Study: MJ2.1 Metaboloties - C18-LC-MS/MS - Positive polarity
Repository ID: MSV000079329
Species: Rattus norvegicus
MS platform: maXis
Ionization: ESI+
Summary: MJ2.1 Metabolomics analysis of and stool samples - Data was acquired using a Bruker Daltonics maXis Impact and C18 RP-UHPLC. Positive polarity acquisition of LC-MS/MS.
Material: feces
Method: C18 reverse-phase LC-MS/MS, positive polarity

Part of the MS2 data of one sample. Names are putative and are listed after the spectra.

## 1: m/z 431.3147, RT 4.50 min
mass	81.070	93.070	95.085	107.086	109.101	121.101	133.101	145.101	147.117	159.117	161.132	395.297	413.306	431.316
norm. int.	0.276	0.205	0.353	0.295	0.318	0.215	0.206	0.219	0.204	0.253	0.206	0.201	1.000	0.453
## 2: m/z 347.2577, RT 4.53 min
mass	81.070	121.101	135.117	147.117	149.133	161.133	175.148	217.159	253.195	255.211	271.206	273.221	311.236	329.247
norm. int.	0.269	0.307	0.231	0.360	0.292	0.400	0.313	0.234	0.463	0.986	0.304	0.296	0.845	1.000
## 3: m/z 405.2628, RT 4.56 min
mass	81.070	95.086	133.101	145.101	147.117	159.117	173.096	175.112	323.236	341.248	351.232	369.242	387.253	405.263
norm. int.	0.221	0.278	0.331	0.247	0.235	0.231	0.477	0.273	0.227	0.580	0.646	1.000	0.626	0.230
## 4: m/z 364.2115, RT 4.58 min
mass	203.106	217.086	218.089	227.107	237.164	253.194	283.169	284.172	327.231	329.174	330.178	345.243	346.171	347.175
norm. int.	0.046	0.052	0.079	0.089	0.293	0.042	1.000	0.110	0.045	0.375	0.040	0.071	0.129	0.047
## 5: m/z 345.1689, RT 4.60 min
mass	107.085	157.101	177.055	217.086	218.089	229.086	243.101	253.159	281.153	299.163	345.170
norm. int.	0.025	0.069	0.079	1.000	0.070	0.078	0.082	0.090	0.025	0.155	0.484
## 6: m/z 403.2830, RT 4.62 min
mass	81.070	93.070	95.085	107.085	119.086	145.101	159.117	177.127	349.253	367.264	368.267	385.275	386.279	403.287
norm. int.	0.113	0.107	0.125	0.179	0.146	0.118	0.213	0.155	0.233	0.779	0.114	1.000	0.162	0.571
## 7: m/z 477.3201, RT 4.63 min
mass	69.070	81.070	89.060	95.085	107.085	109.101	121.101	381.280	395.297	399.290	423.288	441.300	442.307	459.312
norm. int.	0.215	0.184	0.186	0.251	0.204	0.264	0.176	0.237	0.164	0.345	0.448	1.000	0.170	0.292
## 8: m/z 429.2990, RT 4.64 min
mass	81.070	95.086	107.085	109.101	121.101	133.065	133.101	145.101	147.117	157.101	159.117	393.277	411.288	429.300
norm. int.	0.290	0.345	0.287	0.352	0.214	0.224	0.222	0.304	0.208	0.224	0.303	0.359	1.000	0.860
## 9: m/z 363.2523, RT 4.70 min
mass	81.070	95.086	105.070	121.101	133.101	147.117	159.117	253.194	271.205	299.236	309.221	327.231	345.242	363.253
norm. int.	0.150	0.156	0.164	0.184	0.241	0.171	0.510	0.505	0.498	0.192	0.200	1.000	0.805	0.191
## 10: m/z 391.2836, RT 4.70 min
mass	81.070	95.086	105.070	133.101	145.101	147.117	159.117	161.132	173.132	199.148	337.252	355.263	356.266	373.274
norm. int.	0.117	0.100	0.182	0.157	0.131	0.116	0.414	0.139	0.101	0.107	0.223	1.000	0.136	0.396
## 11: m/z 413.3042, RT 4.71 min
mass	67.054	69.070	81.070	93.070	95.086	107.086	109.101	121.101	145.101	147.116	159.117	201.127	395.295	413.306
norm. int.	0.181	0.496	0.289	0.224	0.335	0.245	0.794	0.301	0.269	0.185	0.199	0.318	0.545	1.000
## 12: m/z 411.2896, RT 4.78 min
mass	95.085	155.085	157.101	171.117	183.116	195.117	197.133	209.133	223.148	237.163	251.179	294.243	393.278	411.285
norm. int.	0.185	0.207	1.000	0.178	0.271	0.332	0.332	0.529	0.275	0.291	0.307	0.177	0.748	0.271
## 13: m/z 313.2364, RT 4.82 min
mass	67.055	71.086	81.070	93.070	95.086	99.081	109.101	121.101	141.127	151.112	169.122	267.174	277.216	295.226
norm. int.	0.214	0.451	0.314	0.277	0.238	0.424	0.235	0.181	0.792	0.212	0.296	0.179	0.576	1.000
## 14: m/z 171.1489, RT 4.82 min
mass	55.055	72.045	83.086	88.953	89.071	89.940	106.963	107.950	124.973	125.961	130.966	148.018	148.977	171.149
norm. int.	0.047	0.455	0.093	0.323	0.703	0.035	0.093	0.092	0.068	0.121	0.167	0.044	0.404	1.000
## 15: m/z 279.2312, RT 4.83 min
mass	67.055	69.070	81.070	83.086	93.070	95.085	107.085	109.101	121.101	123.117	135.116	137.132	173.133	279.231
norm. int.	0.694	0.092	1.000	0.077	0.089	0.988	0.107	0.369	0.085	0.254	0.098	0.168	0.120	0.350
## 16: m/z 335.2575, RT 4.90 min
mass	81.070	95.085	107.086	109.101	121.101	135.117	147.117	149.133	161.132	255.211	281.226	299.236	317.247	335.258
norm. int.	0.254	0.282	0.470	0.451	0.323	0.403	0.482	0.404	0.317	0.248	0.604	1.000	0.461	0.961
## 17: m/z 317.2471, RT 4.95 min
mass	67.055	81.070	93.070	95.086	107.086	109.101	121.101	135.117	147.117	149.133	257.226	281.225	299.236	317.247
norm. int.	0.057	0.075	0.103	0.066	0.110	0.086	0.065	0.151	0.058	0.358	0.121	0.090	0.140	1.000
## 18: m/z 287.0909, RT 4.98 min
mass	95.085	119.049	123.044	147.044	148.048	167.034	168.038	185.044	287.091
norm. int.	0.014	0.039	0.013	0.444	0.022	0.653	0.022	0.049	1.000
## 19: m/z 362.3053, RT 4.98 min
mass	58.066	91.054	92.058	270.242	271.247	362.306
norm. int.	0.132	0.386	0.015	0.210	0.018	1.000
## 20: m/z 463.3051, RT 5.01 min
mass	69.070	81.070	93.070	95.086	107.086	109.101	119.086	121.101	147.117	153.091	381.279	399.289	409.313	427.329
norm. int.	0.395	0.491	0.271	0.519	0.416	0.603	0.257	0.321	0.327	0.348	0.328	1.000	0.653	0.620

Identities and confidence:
1 (431.3147): Composition C27H43O4+; not identified further. Likely class: Steroids and steroid derivatives. May be an in-source fragment.
Peak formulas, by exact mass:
  81.070 C6H9+
  93.070 C7H9+
  95.085 C7H11+
  107.086 C8H11+
  109.101 C8H13+
  121.101 C9H13+
  133.101 C10H13+
  145.101 C11H13+
  147.117 C11H15+
  159.117 C12H15+
  161.132 C12H17+
  413.306 C27H41O3+ loss of H2O
  431.316 C27H43O4+ (precursor)
2 (347.2577): Composition C22H35O3+; not identified further.
Peak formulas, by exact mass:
  81.070 C6H9+
  121.101 C9H13+
  135.117 C10H15+
  147.117 C11H15+
  149.133 C11H17+
  161.133 C12H17+
  175.148 C13H19+
  217.159 C15H21O+
  253.195 C19H25+ loss of C3H10O3
  255.211 C19H27+ loss of C3H8O3
  271.206 C19H27O+ loss of C3H8O2
  273.221 C19H29O+ loss of C3H6O2
  311.236 C22H31O+ loss of 2 H2O
  329.247 C22H33O2+ loss of H2O
Chance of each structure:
  0.13 CC1C(=O)OC2CC3C4CCC5CC(O)CCC5(C)C4CCC3(C)C21 as [M+H]+
  0.06 Dinordeoxycholic acid, CC(C(=O)O)C1CCC2C3CCC4CC(O)CCC4(C)C3CC(O)C12C as [M+H-H2O]+
  0.04 Bis-nor-chenodeoxycholic-acid, CC(C(=O)O)C1CCC2C3C(O)CC4CC(O)CCC4(C)C3CCC12C as [M+H-H2O]+
  0.77 other
3 (405.2628): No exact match. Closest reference: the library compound, CC(CCC(=O)O)C1CCC2C3C(=O)C(O)C4CC(O)CCC4(C)C3CCC12C ([M+H]+ 407.2792), shifted by -2.0157 (-H2). That gives C24H36O5 ([M+H]+). The formula is firmer than the structure.
Peak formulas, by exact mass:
  81.070 C6H9+
  95.086 C7H11+
  133.101 C10H13+
  145.101 C11H13+
  147.117 C11H15+
  159.117 C12H15+
  173.096 C12H13O+
  175.112 C12H15O+
  323.236 C23H31O+ loss of CH6O4
  341.248 C23H33O2+ loss of CH2O2 + H2O
  351.232 C24H31O2+ loss of 3 H2O
  369.242 C24H33O3+ loss of 2 H2O
  387.253 C24H35O4+ loss of H2O
  405.263 C24H37O5+ (precursor)
4 (364.2115): Ion C20H30NO5+, likely [M+NH4]+ of C20H26O5; structure open. Likely class: Prenol lipids.
Peak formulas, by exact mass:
  203.106 C13H15O2+
  217.086 C13H13O3+
  237.164 C18H21+
  253.194 C19H25+
  283.169 C19H23O2+ loss of CH7NO3
  329.174 C20H25O4+ loss of H2O + NH3
Chance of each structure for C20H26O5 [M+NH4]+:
  0.08 CC(C(=O)O)c1ccc2c(c1)C(O)CC1C(C)(C(=O)O)CCCC21C (in silico)
  0.05 CC(CO)c1ccc2c(c1)C(=O)CC1C(C)(C(=O)O)CCC(O)C21C
  0.87 other
5 (345.1689): Composition C20H25O5+; not identified further. Likely class: Prenol lipids.
Peak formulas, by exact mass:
  157.101 C12H13+
  177.055 C10H9O3+
  217.086 C13H13O3+
  229.086 C14H13O3+
  243.101 C15H15O3+
  253.159 C18H21O+ loss of C2H4O4
  299.163 C19H23O3+ loss of CH2O2
  345.170 C20H25O5+ (precursor)
6 (403.2830): Composition C25H39O4+; not identified further. Likely class: Steroids and steroid derivatives.
Peak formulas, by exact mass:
  81.070 C6H9+
  93.070 C7H9+
  95.085 C7H11+
  107.085 C8H11+
  119.086 C9H11+
  145.101 C11H13+
  159.117 C12H15+
  177.127 C12H17O+
  349.253 C25H33O+ loss of 3 H2O
  367.264 C25H35O2+ loss of 2 H2O
  385.275 C25H37O3+ loss of H2O
  403.287 C25H39O4+ (precursor)
7 (477.3201): Composition C28H45O6+; not identified further.
Peak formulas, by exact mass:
  69.070 C5H9+
  81.070 C6H9+
  95.085 C7H11+
  107.085 C8H11+
  109.101 C8H13+
  121.101 C9H13+
  381.280 C26H37O2+ loss of C2H8O4
  399.290 C26H39O3+ loss of C2H6O3
  423.288 C28H39O3+ loss of 3 H2O
  441.300 C28H41O4+ loss of 2 H2O
  442.307 C28H42O4+•
  459.312 C28H43O5+ loss of H2O
8 (429.2990): Level 3: related to the [M+H-H2O]+ ion of Gitoxigenin, CC12CCC(O)CC1CCC1C2CCC2(C)C(C3=CC(=O)OC3)C(O)CC12O, with +C4H8 (+56.0626 Da). Ion formula C27H41O4+. The formula is firmer than the structure.
Peak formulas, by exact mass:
  81.070 C6H9+
  95.086 C7H11+
  107.085 C8H11+
  109.101 C8H13+
  121.101 C9H13+
  133.101 C10H13+
  145.101 C11H13+
  147.117 C11H15+
  157.101 C12H13+
  159.117 C12H15+
  393.277 C27H37O2+ loss of 2 H2O
  411.288 C27H39O3+ loss of H2O
  429.300 C27H41O4+ (precursor)
9 (363.2523): Ion C22H35O4+, likely [M+H]+ of C22H34O4; structure open. Likely class: Steroids and steroid derivatives.
Peak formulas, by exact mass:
  81.070 C6H9+
  95.086 C7H11+
  105.070 C8H9+
  121.101 C9H13+
  133.101 C10H13+
  147.117 C11H15+
  159.117 C12H15+
  253.194 C19H25+
  271.205 C19H27O+ loss of C3H8O3
  299.236 C21H31O+ loss of CH2O2 + H2O
  309.221 C22H29O+ loss of 3 H2O
  327.231 C22H31O2+ loss of 2 H2O
  345.242 C22H33O3+ loss of H2O
  363.253 C22H35O4+ (precursor)
Chance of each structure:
  0.12 Dinorhyocholic acid, CC(C(=O)O)C1CCC2C3C(O)C(O)C4CC(O)CCC4(C)C3CCC12C as [M+H-H2O]+
  0.09 CC1C(=O)OC2CC3C4CCC5CC(O)C(O)CC5(C)C4CCC3(C)C21 as [M+H]+
  0.08 CC(C(=O)O)C1CCC2C3CCC4CC(O)CCC4(C)C3C(=O)CC12C as [M+H]+
  0.07 Dinoravicholic acid, CC(C(=O)O)C1C(O)CC2C3C(O)CC4CC(O)CCC4(C)C3CCC21C as [M+H-H2O]+
  0.64 other
10 (391.2836): Ion C24H39O4+, likely [M+H]+ of C24H38O4; structure open. Likely class: Steroids and steroid derivatives.
Peak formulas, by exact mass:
  81.070 C6H9+
  95.086 C7H11+
  105.070 C8H9+
  133.101 C10H13+
  145.101 C11H13+
  147.117 C11H15+
  159.117 C12H15+
  161.132 C12H17+
  173.132 C13H17+
  199.148 C15H19+
  337.252 C24H33O+ loss of 3 H2O
  355.263 C24H35O2+ loss of 2 H2O
  373.274 C24H37O3+ loss of H2O
Chance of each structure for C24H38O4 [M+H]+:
  0.09 CC(CCC(=O)O)C1CCC2C3CC(=O)C4CC(O)CCC4(C)C3CCC12C
  0.05 3beta,7beta-Dihydroxychol-5-en-24-oic Acid, CC(CCC(=O)O)C1CCC2C3C(O)C=C4CC(O)CCC4(C)C3CCC12C
  0.86 other
11 (413.3042): Composition C27H41O3+; not identified further.
Peak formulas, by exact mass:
  67.054 C5H7+
  69.070 C5H9+
  81.070 C6H9+
  93.070 C7H9+
  95.086 C7H11+
  107.086 C8H11+
  109.101 C8H13+
  121.101 C9H13+
  145.101 C11H13+
  147.116 C11H15+
  159.117 C12H15+
  201.127 C14H17O+
  395.295 C27H39O2+ loss of H2O
  413.306 C27H41O3+ (precursor)
12 (411.2896): Composition C27H39O3+; not identified further.
Peak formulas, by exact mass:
  95.085 C7H11+
  155.085 C12H11+
  157.101 C12H13+
  171.117 C13H15+
  183.116 C14H15+
  195.117 C15H15+
  197.133 C15H17+
  209.133 C16H17+
  223.148 C17H19+
  237.163 C18H21+
  251.179 C19H23+
  393.278 C27H37O2+ loss of H2O
  411.285 C27H39O3+ (precursor)
13 (313.2364): Level 3: related to FA 18:2;O, with +O (+15.9949 Da). Likely C18H32O4, observed as [M+H]+. The scaffold is a hypothesis.
Peak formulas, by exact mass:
  67.055 C5H7+
  71.086 C5H11+
  81.070 C6H9+
  93.070 C7H9+
  95.086 C7H11+
  99.081 C6H11O+
  109.101 C8H13+
  121.101 C9H13+
  151.112 C10H15O+
  169.122 C10H17O2+
  277.216 C18H29O2+ loss of 2 H2O
  295.226 C18H31O3+ loss of H2O
14 (171.1489): Composition C9H19N2O+; not identified further.
Peak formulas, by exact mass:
  55.055 C4H7+
  72.045 C3H6NO+ loss of C6H13N
  83.086 C6H11+ loss of C3H8N2O
  89.071 C3H9N2O+ loss of C6H10
  171.149 C9H19N2O+ (precursor)
Chance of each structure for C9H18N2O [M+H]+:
  0.37 3-Cyclohexyl-1,1-dimethylurea, CN(C)C(=O)NC1CCCCC1
  0.63 other
15 (279.2312): Composition C18H31O2+; not identified further. Likely class: Fatty Acyls.
Peak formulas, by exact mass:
  67.055 C5H7+
  69.070 C5H9+
  81.070 C6H9+
  83.086 C6H11+
  93.070 C7H9+
  95.085 C7H11+
  107.085 C8H11+
  109.101 C8H13+
  121.101 C9H13+
  123.117 C9H15+
  135.116 C10H15+
  137.132 C10H17+
  279.231 C18H31O2+ (precursor)
16 (335.2575): Tentative: 11-Keto-pregnanediol (C21H34O3, [M+H]+), C1CC2CC(O)CCC2(C)C2C(=O)CC3(C)C(C(C)O)CCC3C12, or a close isomer.
Peak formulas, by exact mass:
  95.085 C7H11+
  107.086 C8H11+
  109.101 C8H13+
  121.101 C9H13+
  135.117 C10H15+
  147.117 C11H15+
  149.133 C11H17+
  161.132 C12H17+
  255.211 C19H27+ loss of C2H8O3
  281.226 C21H29+ loss of 3 H2O
  299.236 C21H31O+ loss of 2 H2O
  317.247 C21H33O2+ loss of H2O
  335.258 C21H35O3+ (precursor)
17 (317.2471): Composition C21H33O2+; not identified further. Likely class: Steroids and steroid derivatives.
Peak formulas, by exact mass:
  67.055 C5H7+
  81.070 C6H9+
  93.070 C7H9+
  95.086 C7H11+
  107.086 C8H11+
  109.101 C8H13+
  121.101 C9H13+
  135.117 C10H15+
  147.117 C11H15+
  149.133 C11H17+
  257.226 C19H29+ loss of C2H4O2
  281.225 C21H29+ loss of 2 H2O
  299.236 C21H31O+ loss of H2O
  317.247 C21H33O2+ (precursor)
18 (287.0909): Neutral formula C16H14O5 ([M+H]+); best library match Sakuranetin, SMILES COc1cc(O)c2c(c1)OC(c1ccc(O)cc1)CC2=O.
Peak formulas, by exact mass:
  119.049 C8H7O+
  123.044 C7H7O2+
  147.044 C9H7O2+
  167.034 C8H7O4+
  287.091 C16H15O5+ (precursor)
19 (362.3053): Composition C23H40NO2+; not identified further. Likely class: Benzene and substituted derivatives.
Peak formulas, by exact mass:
  58.066 C3H8N+
  91.054 C7H7+
  270.242 C16H32NO2+ loss of C7H8
  362.306 C23H40NO2+ (precursor)
20 (463.3051): Composition C27H43O6+; not identified further.
Peak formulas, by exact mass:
  69.070 C5H9+
  81.070 C6H9+
  93.070 C7H9+
  95.086 C7H11+
  107.086 C8H11+
  109.101 C8H13+
  119.086 C9H11+
  121.101 C9H13+
  147.117 C11H15+
  153.091 C9H13O2+
  381.279 C26H37O2+ loss of CH6O4
  399.289 C26H39O3+ loss of CH2O2 + H2O
